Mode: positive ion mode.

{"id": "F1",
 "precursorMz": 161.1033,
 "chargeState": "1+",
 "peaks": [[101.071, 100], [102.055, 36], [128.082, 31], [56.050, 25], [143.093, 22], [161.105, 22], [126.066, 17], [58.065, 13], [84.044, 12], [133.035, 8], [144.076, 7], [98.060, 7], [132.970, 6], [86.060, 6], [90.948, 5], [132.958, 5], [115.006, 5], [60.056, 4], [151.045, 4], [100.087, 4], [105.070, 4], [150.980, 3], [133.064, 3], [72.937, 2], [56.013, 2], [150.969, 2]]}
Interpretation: C5H13N4O2+; most likely C5H12N4O2 as [M+H]+. No structure assigned. Likely class: Carboxylic acids and derivatives. (p = 0.92). RT 111 s.
Assigned peaks: 56.050 C3H6N+; 58.065 C3H8N+; 84.044 C4H6NO+ loss of CH7N3O; 86.060 C4H8NO+ loss of CH5N3O; 101.071 C4H9N2O+ loss of CH4N2O; 102.055 C4H8NO2+ loss of CH5N3; 126.066 C5H8N3O+ loss of H2O + NH3; 143.093 C5H11N4O+ loss of H2O; 144.076 C5H10N3O2+ loss of NH3; 161.105 precursor
Chance of each structure for C5H12N4O2 [M+H]+: NC(N)=NCCCC(=O)NO (in silico) 0.15; amino 4-carbamimidamidobutanoate, N=C(N)NCCCC(=O)ON 0.03; not listed 0.82

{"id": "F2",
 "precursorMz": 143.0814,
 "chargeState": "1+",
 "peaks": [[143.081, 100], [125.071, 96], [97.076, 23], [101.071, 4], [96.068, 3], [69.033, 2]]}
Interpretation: C6H11N2O2+; most likely C6H10N2O2 as [M+H]+. No structure assigned. (p = 0.94). RT 112 s.
Assigned peaks: 97.076 C5H9N2+ loss of CH2O2; 101.071 C4H9N2O+ loss of C2H2O; 125.071 C6H9N2O+ loss of H2O; 143.081 precursor
Chance of each structure for C6H10N2O2 [M+H]+: [5-(hydrazinylmethyl)furan-2-yl]methanol, NNCc1ccc(CO)o1 0.10; 1-(1-methylimidazol-4-yl)ethane-1,2-diol, Cn1cnc(C(O)CO)c1 0.09; not listed 0.81

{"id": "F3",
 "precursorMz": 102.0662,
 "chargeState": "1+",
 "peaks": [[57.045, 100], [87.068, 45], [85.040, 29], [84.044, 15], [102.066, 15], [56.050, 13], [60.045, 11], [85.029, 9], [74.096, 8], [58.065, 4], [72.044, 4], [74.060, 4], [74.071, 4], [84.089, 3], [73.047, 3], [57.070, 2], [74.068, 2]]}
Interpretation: C3H8N3O+; most likely C3H7N3O as [M+H]+. No structure assigned. (p = 0.92). RT 113 s.
Assigned peaks: 57.045 C2H5N2+ loss of CH3NO; 60.045 C2H6NO+ loss of CH2N2; 85.040 C3H5N2O+ loss of NH3; 102.066 precursor

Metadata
Species: Homo sapiens
Material: serum
Method: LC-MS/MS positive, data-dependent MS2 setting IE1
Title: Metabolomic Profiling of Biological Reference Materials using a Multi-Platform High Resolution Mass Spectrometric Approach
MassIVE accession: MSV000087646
